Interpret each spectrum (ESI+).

{"title": 1, "precursor": 201.1122, "z": "1+", "ions": [[57.0702,44,"C4H9+"],[95.0856,36,"C7H11+"],[101.0598,100,"C5H9O2+"],[111.0441,53,"C6H7O2+ (C4H10O2 lost)"],[129.0547,86,"C6H9O3+ (C4H8O lost)"],[147.0653,52,"C6H11O4+ (C4H6 lost)"],[155.9749,74],[174.9853,69],[177.9565,70],[201.1113,44,"precursor"]]}
Ion formula C10H17O4+; adduct and structure open. Confidence 0.98. RT = 503 s

{"title": 2, "precursor": 209.1537, "z": "1+", "ions": [[121.1013,20,"C9H13+ (C4H8O2 lost)"],[125.0961,17,"C8H13O+ (C5H8O lost)"],[135.1169,25,"C10H15+ (C3H6O2 lost)"],[149.0963,15,"C10H13O+ (C3H8O lost)"],[149.1327,22,"C11H17+ (C2H4O2 lost)"],[153.0913,18,"C9H13O2+ (C4H8 lost)"],[153.1273,16,"C10H17O+ (C3H4O lost)"],[191.1432,19,"C13H19O+ (H2O lost)"],[191.1798,22],[209.1537,100,"precursor"]]}
Ion formula C13H21O2+; adduct and structure open. Confidence 1.00. RT = 520 s

{"title": 3, "precursor": 225.1849, "z": "1+", "ions": [[57.0702,24,"C4H9+"],[95.0856,22,"C7H11+"],[105.0336,19],[105.0701,17,"C8H9+"],[109.1012,15,"C8H13+"],[119.0493,18],[149.0960,23],[155.0706,18],[207.1748,14,"C14H23O+ (H2O lost)"],[225.1851,100,"precursor"]]}
Ion formula C14H25O2+; adduct and structure open. Confidence 0.96. RT = 619 s

{"title": 4, "precursor": 209.1900, "z": "1+", "ions": [[95.0856,19,"C7H11+"],[107.0856,24,"C8H11+"],[125.0960,19,"C8H13O+ (C6H12 lost)"],[135.1169,30,"C10H15+ (C4H10O lost)"],[149.1326,22,"C11H17+ (C3H8O lost)"],[153.0914,26],[191.0588,28],[191.1432,20],[191.1793,32,"C14H23+ (H2O lost)"],[209.1902,100,"precursor"]]}
Ion formula C14H25O+; adduct and structure open. Confidence 1.00. RT = 433 s

{"title": 5, "precursor": 245.1748, "z": "1+", "ions": [[57.0702,16,"C4H9+"],[87.0441,30,"C4H7O2+"],[115.0391,100,"C5H7O3+"],[128.0553,6],[133.0496,18,"C5H9O4+"],[150.9885,6],[165.0333,8],[196.7877,6],[201.0241,6],[227.0165,7]]}
Likely formula C13H24O4 ([M+H]+, ion C13H25O4+). Class: Fatty Acyls. Confidence 0.97. RT = 528 s

{"title": 6, "precursor": 227.2006, "z": "1+", "ions": [[69.0700,100,"C5H9+"],[83.0856,88,"C6H11+"],[97.1013,54,"C7H13+"],[107.0855,49,"C8H11+"],[109.1011,50,"C8H13+"],[135.1169,65],[149.1327,57,"C11H17+ (C3H10O2 lost)"],[153.1275,60,"C10H17O+ (C4H10O lost)"],[191.1795,51,"C14H23+ (2 H2O lost)"],[209.1535,65]]}
Likely formula C14H26O2 ([M+H]+, ion C14H27O2+). Confidence 0.86. RT = 487 s

{"title": 7, "precursor": 277.1799, "z": "1+", "ions": [[57.0557,3],[155.8203,4],[157.0492,5],[221.1163,5],[235.1694,67,"C15H23O2+ (C2H2O lost)"],[237.1009,4],[277.1799,100,"precursor"]]}
Ion formula C17H25O3+; adduct and structure open. Confidence 0.98. RT = 450 s

{"title": 8, "precursor": 167.1431, "z": "1+", "ions": [[93.0700,45,"C7H9+ (C4H10O lost)"],[105.0336,41],[107.0856,100,"C8H11+ (C3H8O lost)"],[109.0649,45,"C7H9O+ (C4H10 lost)"],[111.0206,45],[121.1012,92,"C9H13+ (C2H6O lost)"],[139.0755,72],[149.0963,74],[149.1328,78,"C11H17+ (H2O lost)"],[167.1432,88,"precursor"]]}
Ion formula C11H19O+; adduct and structure open. Confidence 1.00. RT = 429 s

{"title": 9, "precursor": 209.1536, "z": "1+", "ions": [[95.0856,16,"C7H11+"],[107.0856,16,"C8H11+"],[109.1012,17,"C8H13+"],[121.1012,16,"C9H13+ (C4H8O2 lost)"],[135.1168,26,"C10H15+ (C3H6O2 lost)"],[149.1329,19,"C11H17+ (C2H4O2 lost)"],[153.0911,22,"C9H13O2+ (C4H8 lost)"],[191.1432,16,"C13H19O+ (H2O lost)"],[191.1794,25],[209.1538,100,"precursor"]]}
Ion formula C13H21O2+; adduct and structure open. Confidence 1.00. RT = 497 s

{"title": 10, "precursor": 173.1173, "z": "1+", "ions": [[67.0544,50,"C5H7+"],[71.0492,20,"C4H7O+"],[95.0856,63,"C7H11+ (C2H6O3 lost)"],[109.1013,100,"C8H13+ (CH2O2 + H2O lost)"],[113.0597,38,"C6H9O2+ (C3H8O lost)"],[117.0910,25,"C6H13O2+ (C3H4O lost)"],[149.9615,39],[155.0704,27],[155.1068,31,"C9H15O2+ (H2O lost)"],[167.9720,41]]}
Ion formula C9H17O3+; adduct and structure open. Confidence 1.00. RT = 609 s

{"title": 11, "precursor": 173.1536, "z": "1+", "ions": [[67.0544,62,"C5H7+"],[71.0492,29,"C4H7O+"],[95.0856,82,"C7H11+ (C3H10O2 lost)"],[109.1013,100,"C8H13+ (C2H8O2 lost)"],[113.0597,49],[117.0910,35,"C6H13O2+ (C4H8 lost)"],[149.9616,48],[155.0703,28],[155.1067,38],[167.9720,48]]}
Likely formula C10H20O2 ([M+H]+, ion C10H21O2+). Confidence 0.95. RT = 451 s

{"title": 12, "precursor": 173.1537, "z": "1+", "ions": [[67.0544,53,"C5H7+"],[71.0493,22,"C4H7O+"],[95.0856,74,"C7H11+ (C3H10O2 lost)"],[109.1013,100,"C8H13+ (C2H8O2 lost)"],[113.0598,39],[117.0910,25,"C6H13O2+ (C4H8 lost)"],[149.9616,49],[155.0704,23],[155.1067,29],[167.9722,40]]}
Likely formula C10H20O2 ([M+H]+, ion C10H21O2+). Confidence 0.95. RT = 610 s

{"title": 13, "precursor": 179.1066, "z": "1+", "ions": [[59.0494,24,"C3H7O+"],[73.0285,16,"C3H5O2+"],[84.9597,21],[105.0335,17,"C7H5O+ (C4H10O lost)"],[119.0856,38,"C9H11+ (C2H4O2 lost)"],[121.0649,15,"C8H9O+ (C3H6O lost)"],[151.0278,16],[161.0120,16],[161.0961,43,"C11H13O+ (H2O lost)"],[179.1067,100,"precursor"]]}
Likely formula C11H14O2 ([M+H]+, ion C11H15O2+). Confidence 0.92. RT = 431 s

{"title": 14, "precursor": 187.0965, "z": "1+", "ions": [[67.0544,40,"C5H7+"],[81.0700,26,"C6H9+"],[95.0856,20,"C7H11+ (C2H4O4 lost)"],[105.0336,20,"C7H5O+ (C2H10O3 lost)"],[109.0649,32,"C7H9O+ (C2H6O3 lost)"],[109.1013,100,"C8H13+ (CH2O4 lost)"],[123.1168,20],[127.0755,35,"C7H11O2+ (C2H4O2 lost)"],[142.9778,20],[173.1174,44]]}
Likely formula C9H14O4 ([M+H]+, ion C9H15O4+). Confidence 0.95. RT = 498 s

{"title": 15, "precursor": 173.1172, "z": "1+", "ions": [[67.0544,54,"C5H7+"],[71.0493,21,"C4H7O+"],[95.0856,77,"C7H11+ (C2H6O3 lost)"],[109.1013,100,"C8H13+ (CH2O2 + H2O lost)"],[113.0598,43,"C6H9O2+ (C3H8O lost)"],[117.0910,28,"C6H13O2+ (C3H4O lost)"],[149.9615,39],[155.0702,26],[155.1068,35,"C9H15O2+ (H2O lost)"],[167.9720,41]]}
Ion formula C9H17O3+; adduct and structure open. Confidence 1.00. RT = 446 s

{"title": 16, "precursor": 227.1642, "z": "1+", "ions": [[69.0700,99,"C5H9+"],[83.0856,75,"C6H11+"],[93.0700,55,"C7H9+"],[97.1012,92,"C7H13+"],[107.0856,58,"C8H11+"],[121.1012,56,"C9H13+"],[135.1168,100,"C10H15+ (C3H8O3 lost)"],[149.1326,80,"C11H17+ (C2H6O3 lost)"],[153.1275,69,"C10H17O+ (C3H6O2 lost)"],[209.1538,61,"C13H21O2+ (H2O lost)"]]}
Likely formula C13H22O3 ([M+H]+, ion C13H23O3+). Confidence 0.87. RT = 620 s

{"title": 17, "precursor": 225.1486, "z": "1+", "ions": [[57.0702,89,"C4H9+"],[95.0856,82,"C7H11+"],[105.0700,90,"C8H9+"],[109.1012,79,"C8H13+"],[119.0495,88,"C8H7O+"],[123.1172,69,"C9H15+"],[149.0962,92,"C10H13O+ (C3H8O2 lost)"],[155.0702,87,"C8H11O3+ (C5H10 lost)"],[207.1749,78],[225.1488,100,"precursor"]]}
Ion formula C13H21O3+; adduct and structure open. Confidence 1.00. RT = 457 s

{"title": 18, "precursor": 210.1700, "z": "1+", "ions": [[57.0338,6,"C3H5O+"],[59.0494,100,"C3H7O+"],[117.0911,34,"C6H13O2+ (C3H11NO2 lost)"],[126.9120,5],[142.9783,5],[154.1312,5],[159.9080,4],[161.9971,5],[192.1829,5],[193.1434,20,"C9H21O4+ (NH3 lost)"]]}
Likely formula C9H20O4 ([M+NH4]+, ion C9H24NO4+). Class: Organooxygen compounds. Confidence 0.96. RT = 558 s.
Possible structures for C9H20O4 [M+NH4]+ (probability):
  1-[2-(2-hydroxypropoxy)propoxy]propan-2-ol, CC(O)COCC(C)OCC(C)O, p=0.14
  3-[3-(3-hydroxypropoxy)propoxy]propan-1-ol, OCCCOCCCOCCCO, p=0.12
  2-[2-(2-hydroxypropoxy)propoxy]propan-1-ol, CC(O)COC(C)COC(C)CO, p=0.07
  something else, p=0.67

{"title": 19, "precursor": 187.1329, "z": "1+", "ions": [[67.0544,27,"C5H7+"],[81.0700,24,"C6H9+"],[105.0335,16],[109.0649,28,"C7H9O+ (C3H10O2 lost)"],[109.1013,100,"C8H13+ (C2H6O3 lost)"],[123.1168,19,"C9H15+ (CH2O2 + H2O lost)"],[127.0756,24,"C7H11O2+ (C3H8O lost)"],[142.9776,15],[169.0861,15],[173.1175,43,"C9H17O3+ (CH2 lost)"]]}
Likely formula C10H18O3 ([M+H]+, ion C10H19O3+). Confidence 0.91. RT = 493 s

{"title": 20, "precursor": 199.1328, "z": "1+", "ions": [[55.0545,12,"C4H7+"],[57.0702,8,"C4H9+"],[69.0700,91,"C5H9+"],[83.0855,20,"C6H11+"],[97.1012,12,"C7H13+"],[111.1169,100,"C8H15+ (C3H4O3 lost)"],[121.1012,10,"C9H13+ (C2H6O3 lost)"],[123.0806,10,"C8H11O+ (C3H8O2 lost)"],[163.1481,14],[181.1225,8,"C11H17O2+ (H2O lost)"]]}
Ion formula C11H19O3+; adduct and structure open. Confidence 0.99. RT = 432 s

{"title": 21, "precursor": 187.0965, "z": "1+", "ions": [[67.0543,31,"C5H7+"],[81.0699,27,"C6H9+"],[95.0855,17,"C7H11+ (C2H4O4 lost)"],[105.0333,14,"C7H5O+ (C2H10O3 lost)"],[109.0649,25,"C7H9O+ (C2H6O3 lost)"],[109.1012,100,"C8H13+ (CH2O4 lost)"],[123.1169,21],[127.0753,32,"C7H11O2+ (C2H4O2 lost)"],[173.1174,55],[187.0963,16,"precursor"]]}
Likely formula C9H14O4 ([M+H]+, ion C9H15O4+). Confidence 0.95. RT = 461 s

{"title": 22, "precursor": 153.0910, "z": "1+", "ions": [[93.0700,20,"C7H9+ (C2H4O2 lost)"],[97.0649,20,"C6H9O+ (C3H4O lost)"],[107.0856,30,"C8H11+ (CH2O2 lost)"],[109.1013,27,"C8H13+ (CO2 lost)"],[111.0441,100,"C6H7O2+ (C3H6 lost)"],[121.0285,15],[125.0598,83,"C7H9O2+ (C2H4 lost)"],[135.0806,16,"C9H11O+ (H2O lost)"],[135.1169,31],[153.0912,46,"precursor"]]}
Ion formula C9H13O2+; adduct and structure open. Confidence 1.00. RT = 515 s

{"title": 23, "precursor": 181.1587, "z": "1+", "ions": [[95.0856,19,"C7H11+ (C5H10O lost)"],[97.0286,15],[107.0857,31,"C8H11+ (C4H10O lost)"],[121.1013,49,"C9H13+ (C3H8O lost)"],[123.0806,100,"C8H11O+ (C4H10 lost)"],[135.0801,15],[135.1169,41,"C10H15+ (C2H6O lost)"],[163.1118,35],[163.1483,48,"C12H19+ (H2O lost)"],[181.1588,52,"precursor"]]}
Ion formula C12H21O+; adduct and structure open. Confidence 1.00. RT = 584 s

{"title": 24, "precursor": 181.1586, "z": "1+", "ions": [[93.0700,18,"C7H9+ (C5H12O lost)"],[97.0284,18],[107.0856,36,"C8H11+ (C4H10O lost)"],[121.1013,46,"C9H13+ (C3H8O lost)"],[123.0805,100,"C8H11O+ (C4H10 lost)"],[135.1169,39,"C10H15+ (C2H6O lost)"],[137.0390,16],[163.1119,38],[163.1482,50,"C12H19+ (H2O lost)"],[181.1587,48,"precursor"]]}
Ion formula C12H21O+; adduct and structure open. Confidence 1.00. RT = 552 s

{"title": 25, "precursor": 245.1748, "z": "1+", "ions": [[57.0703,18,"C4H9+"],[87.0441,28,"C4H7O2+"],[115.0390,100,"C5H7O3+"],[133.0496,24,"C5H9O4+"],[164.9847,14],[165.0343,11],[171.1013,10,"C9H15O3+ (C4H10O lost)"],[205.0027,6],[219.8742,11],[227.0161,9]]}
Likely formula C13H24O4 ([M+H]+, ion C13H25O4+). Class: Fatty Acyls. Confidence 0.97. RT = 439 s

{"title": 26, "precursor": 225.1850, "z": "1+", "ions": [[57.0701,17,"C4H9+"],[81.0700,16,"C6H9+"],[95.0857,22,"C7H11+"],[105.0337,15],[109.1013,17,"C8H13+"],[119.0493,21],[123.1168,15,"C9H15+"],[149.0961,18],[155.0703,21],[225.1849,100,"precursor"]]}
Ion formula C14H25O2+; adduct and structure open. Confidence 0.96. RT = 456 s

{"title": 27, "precursor": 181.1223, "z": "1+", "ions": [[81.0698,8,"C6H9+"],[95.0856,8,"C7H11+ (C4H6O2 lost)"],[107.0856,14,"C8H11+ (C3H6O2 lost)"],[121.1012,17,"C9H13+ (C2H4O2 lost)"],[123.0805,49,"C8H11O+ (C3H6O lost)"],[135.1168,16,"C10H15+ (CH2O2 lost)"],[163.0753,7],[163.1117,15,"C11H15O+ (H2O lost)"],[163.1481,27],[181.1224,100,"precursor"]]}
Ion formula C11H17O2+; adduct and structure open. Confidence 1.00. RT = 454 s

{"title": 28, "precursor": 201.1121, "z": "1+", "ions": [[57.0702,45,"C4H9+"],[95.0855,38,"C7H11+"],[101.0598,100,"C5H9O2+"],[109.1013,38,"C8H13+ (C2H4O4 lost)"],[111.0442,65,"C6H7O2+ (C4H10O2 lost)"],[129.0547,86,"C6H9O3+ (C4H8O lost)"],[147.0653,59,"C6H11O4+ (C4H6 lost)"],[155.9747,61],[174.9856,53],[177.9566,59]]}
Ion formula C10H17O4+; adduct and structure open. Confidence 0.98. RT = 440 s

{"title": 29, "precursor": 227.1642, "z": "1+", "ions": [[69.0701,87,"C5H9+"],[83.0856,100,"C6H11+"],[95.0856,63,"C7H11+"],[97.1012,85,"C7H13+"],[109.1013,67,"C8H13+"],[135.1170,79,"C10H15+ (C3H8O3 lost)"],[149.1326,92,"C11H17+ (C2H6O3 lost)"],[153.1273,72,"C10H17O+ (C3H6O2 lost)"],[191.1798,66],[209.1538,69,"C13H21O2+ (H2O lost)"]]}
Likely formula C13H22O3 ([M+H]+, ion C13H23O3+). Confidence 0.87. RT = 436 s

{"title": 30, "precursor": 209.1900, "z": "1+", "ions": [[95.0856,22,"C7H11+"],[109.1014,21,"C8H13+"],[135.1169,27,"C10H15+ (C4H10O lost)"],[149.1324,25,"C11H17+ (C3H8O lost)"],[153.0912,27],[153.1273,22,"C10H17O+ (C4H8 lost)"],[163.1482,20,"C12H19+ (C2H6O lost)"],[191.0587,23],[191.1796,29,"C14H23+ (H2O lost)"],[209.1901,100,"precursor"]]}
Ion formula C14H25O+; adduct and structure open. Confidence 0.99. RT = 455 s

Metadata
Mass spectrometer: Q Exactive HF
Study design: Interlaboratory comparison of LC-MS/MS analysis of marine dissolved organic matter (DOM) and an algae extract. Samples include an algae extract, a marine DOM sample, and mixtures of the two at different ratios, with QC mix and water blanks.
Run type: blank
Method: positive mode LC-MS/MS, Q Exactive HF
Project: DOM Interlab-LCMS 2021 - Lab24
